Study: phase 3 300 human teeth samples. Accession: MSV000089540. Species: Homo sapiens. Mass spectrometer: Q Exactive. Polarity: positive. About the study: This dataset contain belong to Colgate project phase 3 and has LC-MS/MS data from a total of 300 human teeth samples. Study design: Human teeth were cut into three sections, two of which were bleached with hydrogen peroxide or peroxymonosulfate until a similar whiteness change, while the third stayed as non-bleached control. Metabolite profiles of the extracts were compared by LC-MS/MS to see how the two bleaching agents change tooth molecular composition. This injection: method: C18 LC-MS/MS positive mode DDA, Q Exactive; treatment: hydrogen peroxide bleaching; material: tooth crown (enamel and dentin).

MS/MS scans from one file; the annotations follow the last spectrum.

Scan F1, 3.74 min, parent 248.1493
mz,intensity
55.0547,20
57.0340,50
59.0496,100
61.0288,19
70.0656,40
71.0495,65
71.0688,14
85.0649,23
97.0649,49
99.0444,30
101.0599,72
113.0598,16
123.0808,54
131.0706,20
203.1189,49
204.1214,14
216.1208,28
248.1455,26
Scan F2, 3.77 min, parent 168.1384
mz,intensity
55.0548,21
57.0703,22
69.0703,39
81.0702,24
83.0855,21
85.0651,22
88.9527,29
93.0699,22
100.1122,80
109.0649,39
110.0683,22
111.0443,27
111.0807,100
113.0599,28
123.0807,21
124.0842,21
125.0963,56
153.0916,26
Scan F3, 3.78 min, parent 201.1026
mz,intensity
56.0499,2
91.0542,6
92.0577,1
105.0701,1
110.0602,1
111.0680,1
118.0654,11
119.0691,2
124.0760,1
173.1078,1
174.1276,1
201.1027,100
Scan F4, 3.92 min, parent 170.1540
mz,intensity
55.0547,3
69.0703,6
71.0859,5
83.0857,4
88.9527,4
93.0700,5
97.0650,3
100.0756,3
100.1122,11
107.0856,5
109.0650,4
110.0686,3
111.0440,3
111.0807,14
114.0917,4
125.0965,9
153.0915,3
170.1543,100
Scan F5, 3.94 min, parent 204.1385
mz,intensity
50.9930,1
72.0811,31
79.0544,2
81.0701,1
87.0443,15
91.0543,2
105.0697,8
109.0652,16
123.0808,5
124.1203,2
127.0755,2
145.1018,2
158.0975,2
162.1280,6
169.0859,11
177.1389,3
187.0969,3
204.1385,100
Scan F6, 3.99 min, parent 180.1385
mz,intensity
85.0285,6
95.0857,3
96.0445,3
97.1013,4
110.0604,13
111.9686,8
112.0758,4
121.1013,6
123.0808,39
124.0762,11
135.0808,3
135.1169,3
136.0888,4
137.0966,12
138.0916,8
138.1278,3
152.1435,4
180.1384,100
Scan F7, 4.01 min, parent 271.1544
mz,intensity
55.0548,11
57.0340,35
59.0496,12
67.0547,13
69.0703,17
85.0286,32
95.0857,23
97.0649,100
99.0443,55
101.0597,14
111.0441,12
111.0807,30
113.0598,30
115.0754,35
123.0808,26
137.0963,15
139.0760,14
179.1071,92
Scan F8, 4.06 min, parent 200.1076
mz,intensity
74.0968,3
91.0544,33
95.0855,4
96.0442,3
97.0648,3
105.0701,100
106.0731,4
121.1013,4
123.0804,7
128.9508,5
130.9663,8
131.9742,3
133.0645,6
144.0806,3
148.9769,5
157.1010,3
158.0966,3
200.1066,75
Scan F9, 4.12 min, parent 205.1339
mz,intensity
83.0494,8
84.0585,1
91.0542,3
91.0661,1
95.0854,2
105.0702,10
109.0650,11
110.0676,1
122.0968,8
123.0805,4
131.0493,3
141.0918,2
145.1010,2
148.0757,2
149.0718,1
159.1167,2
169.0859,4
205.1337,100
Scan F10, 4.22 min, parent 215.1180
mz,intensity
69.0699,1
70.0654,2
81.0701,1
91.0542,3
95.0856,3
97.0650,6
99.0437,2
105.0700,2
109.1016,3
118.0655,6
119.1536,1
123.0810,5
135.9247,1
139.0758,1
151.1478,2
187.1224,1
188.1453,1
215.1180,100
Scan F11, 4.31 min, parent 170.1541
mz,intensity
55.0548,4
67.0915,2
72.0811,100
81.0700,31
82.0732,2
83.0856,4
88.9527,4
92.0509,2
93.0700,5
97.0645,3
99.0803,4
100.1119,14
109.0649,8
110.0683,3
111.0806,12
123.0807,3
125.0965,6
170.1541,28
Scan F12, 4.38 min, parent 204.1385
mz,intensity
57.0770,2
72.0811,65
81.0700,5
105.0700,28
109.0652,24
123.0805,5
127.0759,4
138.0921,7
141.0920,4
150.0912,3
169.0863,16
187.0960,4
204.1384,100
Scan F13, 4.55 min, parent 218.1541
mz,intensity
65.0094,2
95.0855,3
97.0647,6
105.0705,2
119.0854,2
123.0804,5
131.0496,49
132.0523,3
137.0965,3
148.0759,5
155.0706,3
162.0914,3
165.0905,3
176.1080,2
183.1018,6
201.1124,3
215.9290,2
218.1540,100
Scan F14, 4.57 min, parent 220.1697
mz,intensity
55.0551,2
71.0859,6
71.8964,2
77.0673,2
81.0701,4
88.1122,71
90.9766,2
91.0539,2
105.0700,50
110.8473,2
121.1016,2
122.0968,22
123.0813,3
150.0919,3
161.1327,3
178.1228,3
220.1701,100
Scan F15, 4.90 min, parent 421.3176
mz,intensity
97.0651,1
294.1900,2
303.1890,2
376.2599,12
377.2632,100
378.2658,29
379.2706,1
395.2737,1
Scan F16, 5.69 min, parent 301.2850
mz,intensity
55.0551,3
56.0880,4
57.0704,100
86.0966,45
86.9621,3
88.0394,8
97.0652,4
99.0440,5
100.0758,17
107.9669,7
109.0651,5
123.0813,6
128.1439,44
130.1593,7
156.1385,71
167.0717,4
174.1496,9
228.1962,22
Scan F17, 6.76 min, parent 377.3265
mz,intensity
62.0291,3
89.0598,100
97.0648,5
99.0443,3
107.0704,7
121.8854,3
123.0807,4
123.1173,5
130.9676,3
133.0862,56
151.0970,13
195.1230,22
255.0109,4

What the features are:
F1 (248.1493): Ion formula C11H22NO5+; adduct and structure open.
Peak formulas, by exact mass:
m/z 55.0547 C4H7+
m/z 57.0340 C3H5O+
m/z 59.0496 C3H7O+
m/z 61.0288 C2H5O2+
m/z 71.0495 C4H7O+
m/z 85.0649 C5H9O+
m/z 97.0649 C6H9O+
m/z 99.0444 C5H7O2+
m/z 101.0599 C5H9O2+
m/z 113.0598 C6H9O2+
m/z 123.0808 C8H11O+
m/z 131.0706 C6H11O3+
F2 (168.1384): Ion formula C10H18NO+; adduct and structure open.
Peak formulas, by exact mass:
m/z 55.0548 C4H7+
m/z 57.0703 C4H9+
m/z 69.0703 C5H9+ (C5H9NO lost)
m/z 81.0702 C6H9+ (C4H9NO lost)
m/z 83.0855 C6H11+ (C4H7NO lost)
m/z 85.0651 C5H9O+ (C5H9N lost)
m/z 93.0699 C7H9+ (C3H9NO lost)
m/z 100.1122 C6H14N+ (C4H4O lost)
m/z 109.0649 C7H9O+ (C3H9N lost)
m/z 111.0807 C7H11O+ (C3H7N lost)
m/z 123.0807 C8H11O+ (C2H7N lost)
m/z 125.0963 C8H13O+ (C2H5N lost)
F3 (201.1026): Ion C12H13N2O+, likely [M+H]+ of C12H12N2O; structure open.
Structure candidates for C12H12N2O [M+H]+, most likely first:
38% 4-benzylidene-2-ethyl-1H-imidazol-5-one, CCC1=NC(=Cc2ccccc2)C(=O)N1
62% none of these
Peak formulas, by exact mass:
m/z 56.0499 C3H6N+
m/z 91.0542 C7H7+
m/z 105.0701 C8H9+ (C4H4N2O lost)
m/z 110.0602 C6H8NO+ (C6H5N lost)
m/z 118.0654 C8H8N+ (C4H5NO lost)
m/z 124.0760 C7H10NO+ (C5H3N lost)
m/z 173.1078 C11H13N2+ (CO lost)
m/z 201.1027 precursor
F4 (170.1540): Ion C10H20NO+, likely [M+H]+ of C10H19NO; structure open.
Peak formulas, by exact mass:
m/z 55.0547 C4H7+
m/z 69.0703 C5H9+
m/z 71.0859 C5H11+ (C5H9NO lost)
m/z 83.0857 C6H11+ (C4H9NO lost)
m/z 93.0700 C7H9+ (C3H11NO lost)
m/z 97.0650 C6H9O+ (C4H11N lost)
m/z 100.0756 C5H10NO+ (C5H10 lost)
m/z 100.1122 C6H14N+ (C4H6O lost)
m/z 107.0856 C8H11+ (C2H9NO lost)
m/z 111.0807 C7H11O+ (C3H9N lost)
m/z 114.0917 C6H12NO+ (C4H8 lost)
m/z 125.0965 C8H13O+ (C2H7N lost)
m/z 170.1543 precursor
F5 (204.1385): Ion formula C13H18NO+; adduct and structure open.
Peak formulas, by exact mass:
m/z 72.0811 C4H10N+
m/z 79.0544 C6H7+
m/z 81.0701 C6H9+
m/z 91.0543 C7H7+
m/z 105.0697 C8H9+ (C5H9NO lost)
m/z 109.0652 C7H9O+ (C6H9N lost)
m/z 123.0808 C8H11O+ (C5H7N lost)
m/z 145.1018 C11H13+ (C2H5NO lost)
m/z 158.0975 C11H12N+ (C2H6O lost)
m/z 162.1280 C11H16N+ (C2H2O lost)
m/z 204.1385 precursor
F6 (180.1385): Ion formula C11H18NO+; adduct and structure open.
Peak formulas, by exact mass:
m/z 95.0857 C7H11+ (C4H7NO lost)
m/z 96.0445 C5H6NO+ (C6H12 lost)
m/z 97.1013 C7H13+ (C4H5NO lost)
m/z 110.0604 C6H8NO+ (C5H10 lost)
m/z 112.0758 C6H10NO+ (C5H8 lost)
m/z 121.1013 C9H13+ (C2H5NO lost)
m/z 123.0808 C8H11O+ (C3H7N lost)
m/z 124.0762 C7H10NO+ (C4H8 lost)
m/z 135.0808 C9H11O+ (C2H7N lost)
m/z 135.1169 C10H15+ (CH3NO lost)
m/z 137.0966 C9H13O+ (C2H5N lost)
m/z 138.0916 C8H12NO+ (C3H6 lost)
m/z 138.1278 C9H16N+ (C2H2O lost)
m/z 152.1435 C10H18N+ (CO lost)
m/z 180.1384 precursor
F7 (271.1544): Ion formula C14H23O5+; adduct and structure open.
Peak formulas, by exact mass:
m/z 55.0548 C4H7+
m/z 57.0340 C3H5O+
m/z 59.0496 C3H7O+
m/z 67.0547 C5H7+
m/z 69.0703 C5H9+
m/z 85.0286 C4H5O2+
m/z 95.0857 C7H11+
m/z 97.0649 C6H9O+
m/z 99.0443 C5H7O2+
m/z 101.0597 C5H9O2+
m/z 111.0441 C6H7O2+
m/z 111.0807 C7H11O+
m/z 113.0598 C6H9O2+
m/z 115.0754 C6H11O2+
m/z 123.0808 C8H11O+
m/z 137.0963 C9H13O+
m/z 139.0760 C8H11O2+
m/z 179.1071 C11H15O2+ (C3H8O3 lost)
F8 (200.1076): Ion formula C13H14NO+; adduct and structure open.
Peak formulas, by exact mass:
m/z 91.0544 C7H7+
m/z 105.0701 C8H9+ (C5H5NO lost)
m/z 123.0804 C8H11O+ (C5H3N lost)
m/z 133.0645 C9H9O+ (C4H5N lost)
m/z 200.1066 precursor
F9 (205.1339): Ion C12H17N2O+, likely [M+H]+ of C12H16N2O; structure open.
Peak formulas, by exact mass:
m/z 83.0494 C5H7O+
m/z 91.0542 C7H7+
m/z 95.0854 C7H11+
m/z 105.0702 C8H9+
m/z 109.0650 C7H9O+ (C5H8N2 lost)
m/z 122.0968 C8H12N+ (C4H5NO lost)
m/z 123.0805 C8H11O+ (C4H6N2 lost)
m/z 131.0493 C9H7O+ (C3H10N2 lost)
m/z 145.1010 C11H13+ (CH4N2O lost)
m/z 148.0757 C9H10NO+ (C3H7N lost)
m/z 149.0718 C8H9N2O+ (C4H8 lost)
m/z 205.1337 precursor
F10 (215.1180): Ion C13H15N2O+, likely [M+H]+ of C13H14N2O; structure open.
Structure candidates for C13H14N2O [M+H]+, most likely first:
17% 4-benzylidene-2-propan-2-yl-1H-imidazol-5-one, CC(C)C1=NC(=Cc2ccccc2)C(=O)N1
6% 4-benzylidene-2-propyl-1H-imidazol-5-one, CCCC1=NC(=Cc2ccccc2)C(=O)N1
77% none of these
Peak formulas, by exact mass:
m/z 69.0699 C5H9+
m/z 70.0654 C4H8N+
m/z 81.0701 C6H9+
m/z 91.0542 C7H7+
m/z 95.0856 C7H11+
m/z 97.0650 C6H9O+
m/z 105.0700 C8H9+
m/z 118.0655 C8H8N+ (C5H7NO lost)
m/z 123.0810 C8H11O+ (C5H4N2 lost)
m/z 215.1180 precursor
F11 (170.1541): Ion formula C10H20NO+; adduct and structure open.
Peak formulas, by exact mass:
m/z 55.0548 C4H7+
m/z 72.0811 C4H10N+ (C6H10O lost)
m/z 81.0700 C6H9+ (C4H11NO lost)
m/z 83.0856 C6H11+ (C4H9NO lost)
m/z 93.0700 C7H9+ (C3H11NO lost)
m/z 99.0803 C6H11O+ (C4H9N lost)
m/z 100.1119 C6H14N+ (C4H6O lost)
m/z 111.0806 C7H11O+ (C3H9N lost)
m/z 125.0965 C8H13O+ (C2H7N lost)
m/z 170.1541 precursor
F12 (204.1385): Ion formula C13H18NO+; adduct and structure open.
Peak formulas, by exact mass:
m/z 72.0811 C4H10N+
m/z 81.0700 C6H9+
m/z 105.0700 C8H9+ (C5H9NO lost)
m/z 109.0652 C7H9O+ (C6H9N lost)
m/z 123.0805 C8H11O+ (C5H7N lost)
m/z 138.0921 C8H12NO+ (C5H6 lost)
m/z 150.0912 C9H12NO+ (C4H6 lost)
m/z 204.1384 precursor
F13 (218.1541): Ion C14H20NO+, likely [M+H]+ of C14H19NO; structure open. Class: Cinnamic acids and derivatives.
Structure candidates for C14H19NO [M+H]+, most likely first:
17% N-(2-methylbutyl)-3-phenylprop-2-enamide, CCC(C)CNC(=O)C=Cc1ccccc1
12% N-pentyl-3-phenylprop-2-enamide, CCCCCNC(=O)C=Cc1ccccc1
6% N-(3-methylbutyl)-3-phenylprop-2-enamide, CC(C)CCNC(=O)C=Cc1ccccc1
65% none of these
Peak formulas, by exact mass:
m/z 95.0855 C7H11+
m/z 97.0647 C6H9O+
m/z 105.0705 C8H9+
m/z 119.0854 C9H11+ (C5H9NO lost)
m/z 123.0804 C8H11O+ (C6H9N lost)
m/z 131.0496 C9H7O+ (C5H13N lost)
m/z 137.0965 C9H13O+ (C5H7N lost)
m/z 148.0759 C9H10NO+ (C5H10 lost)
m/z 162.0914 C10H12NO+ (C4H8 lost)
m/z 176.1080 C11H14NO+ (C3H6 lost)
m/z 218.1540 precursor
F14 (220.1697): Ion C14H22NO+, likely [M+H]+ of C14H21NO; structure open.
Peak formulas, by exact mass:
m/z 71.0859 C5H11+
m/z 81.0701 C6H9+
m/z 88.1122 C5H14N+
m/z 105.0700 C8H9+
m/z 122.0968 C8H12N+ (C6H10O lost)
m/z 123.0813 C8H11O+ (C6H11N lost)
m/z 150.0919 C9H12NO+ (C5H10 lost)
m/z 220.1701 precursor
F15 (421.3176): No annotation.
F16 (301.2850): Ion C17H37N2O2+, likely [M+H]+ of C17H36N2O2; structure open.
Peak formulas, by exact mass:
m/z 57.0704 C4H9+
m/z 86.0966 C5H12N+
m/z 88.0394 C3H6NO2+
m/z 97.0652 C6H9O+
m/z 99.0440 C5H7O2+
m/z 100.0758 C5H10NO+
m/z 109.0651 C7H9O+
m/z 123.0813 C8H11O+
m/z 128.1439 C8H18N+
m/z 130.1593 C8H20N+
m/z 156.1385 C9H18NO+
m/z 174.1496 C9H20NO2+
m/z 228.1962 C13H26NO2+ (C4H11N lost)
F17 (377.3265): Ion C21H45O5+, likely [M+H]+ of C21H44O5; structure open. Class: Organooxygen compounds.
Structure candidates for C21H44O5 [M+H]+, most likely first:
46% 2-[2-[2-(2-tridecoxyethoxy)ethoxy]ethoxy]ethanol, CCCCCCCCCCCCCOCCOCCOCCOCCO
3% 2-[2-[2-[2-(11-methyldodecoxy)ethoxy]ethoxy]ethoxy]ethanol, CC(C)CCCCCCCCCCOCCOCCOCCOCCO
51% none of these
Peak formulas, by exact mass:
m/z 97.0648 C6H9O+
m/z 107.0704 C4H11O3+
m/z 123.1173 C9H15+
m/z 151.0970 C6H15O4+
m/z 195.1230 C8H19O5+
